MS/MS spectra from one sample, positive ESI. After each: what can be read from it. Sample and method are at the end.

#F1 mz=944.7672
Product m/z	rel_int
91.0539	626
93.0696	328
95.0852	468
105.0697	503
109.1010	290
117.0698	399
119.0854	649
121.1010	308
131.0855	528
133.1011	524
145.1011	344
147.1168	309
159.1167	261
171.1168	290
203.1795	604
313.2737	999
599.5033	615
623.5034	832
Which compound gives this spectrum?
Lipid: TG 58:10 (C61H98O6, [M+NH4]+). tR 1600 s.
Assigned peaks: m/z 91.0539 C7H7+ | m/z 93.0696 C7H9+ | m/z 95.0852 C7H11+ | m/z 105.0697 C8H9+ | m/z 109.1010 C8H13+ | m/z 117.0698 C9H9+ | m/z 119.0854 C9H11+ | m/z 121.1010 C9H13+ | m/z 131.0855 C10H11+ | m/z 133.1011 C10H13+ | m/z 145.1011 C11H13+ | m/z 147.1168 C11H15+ | m/z 159.1167 C12H15+ | m/z 171.1168 C13H15+ | m/z 203.1795 C15H23+ | m/z 313.2737 C19H37O3+ | m/z 599.5033 C39H67O4+ | m/z 623.5034 C41H67O4+

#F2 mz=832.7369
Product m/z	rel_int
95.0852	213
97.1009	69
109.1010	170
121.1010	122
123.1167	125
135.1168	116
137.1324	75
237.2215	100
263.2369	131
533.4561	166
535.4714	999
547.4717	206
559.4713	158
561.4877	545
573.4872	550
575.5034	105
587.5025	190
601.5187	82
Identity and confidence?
Level 3: TG 49:3 | C52H94O6 | [M+NH4]+. tR 1609 s.
Assigned peaks: m/z 95.0852 C7H11+ | m/z 97.1009 C7H13+ | m/z 109.1010 C8H13+ | m/z 121.1010 C9H13+ | m/z 123.1167 C9H15+ | m/z 135.1168 C10H15+ | m/z 137.1324 C10H17+ | m/z 237.2215 C16H29O+ | m/z 263.2369 C18H31O+ | m/z 533.4561 C34H61O4+ | m/z 535.4714 C34H63O4+ | m/z 547.4717 C35H63O4+ | m/z 559.4713 C36H63O4+ | m/z 561.4877 C36H65O4+ | m/z 573.4872 C37H65O4+ | m/z 575.5034 C37H67O4+ | m/z 587.5025 C38H67O4+ | m/z 601.5187 C39H69O4+

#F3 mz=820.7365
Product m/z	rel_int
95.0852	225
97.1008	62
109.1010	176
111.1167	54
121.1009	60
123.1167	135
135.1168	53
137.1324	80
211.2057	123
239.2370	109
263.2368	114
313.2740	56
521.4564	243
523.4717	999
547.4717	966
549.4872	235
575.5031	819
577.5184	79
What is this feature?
triacylglycerol; TG 48:2; C51H94O6; [M+NH4]+. Only the total of carbons and double bonds is known. tR 1627 s.
Assigned peaks: m/z 95.0852 C7H11+ | m/z 97.1008 C7H13+ | m/z 109.1010 C8H13+ | m/z 111.1167 C8H15+ | m/z 121.1009 C9H13+ | m/z 123.1167 C9H15+ | m/z 135.1168 C10H15+ | m/z 137.1324 C10H17+ | m/z 211.2057 C14H27O+ | m/z 239.2370 C16H31O+ | m/z 263.2368 C18H31O+ | m/z 313.2740 C19H37O3+ | m/z 521.4564 C33H61O4+ | m/z 523.4717 C33H63O4+ | m/z 547.4717 C35H63O4+ | m/z 549.4872 C35H65O4+ | m/z 575.5031 C37H67O4+ | m/z 577.5184 C37H69O4+

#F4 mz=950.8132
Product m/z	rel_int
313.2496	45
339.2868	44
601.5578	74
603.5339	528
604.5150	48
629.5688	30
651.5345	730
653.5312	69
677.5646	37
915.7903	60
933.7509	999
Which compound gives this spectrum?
Level 3: TG 58:7 | C61H104O6 | [M+NH4]+. tR 1645 s.
Assigned peaks: m/z 603.5339 C39H71O4+ | m/z 651.5345 C43H71O4+

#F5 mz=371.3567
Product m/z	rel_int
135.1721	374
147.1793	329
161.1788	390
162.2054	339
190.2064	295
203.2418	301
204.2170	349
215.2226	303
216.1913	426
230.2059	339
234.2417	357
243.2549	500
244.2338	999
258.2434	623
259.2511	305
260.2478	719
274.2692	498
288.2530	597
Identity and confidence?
Not annotated. tR 1699 s.

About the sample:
Organism: Homo sapiens
Material: plasma
Extract: modified Folch chloroform/methanol
Method: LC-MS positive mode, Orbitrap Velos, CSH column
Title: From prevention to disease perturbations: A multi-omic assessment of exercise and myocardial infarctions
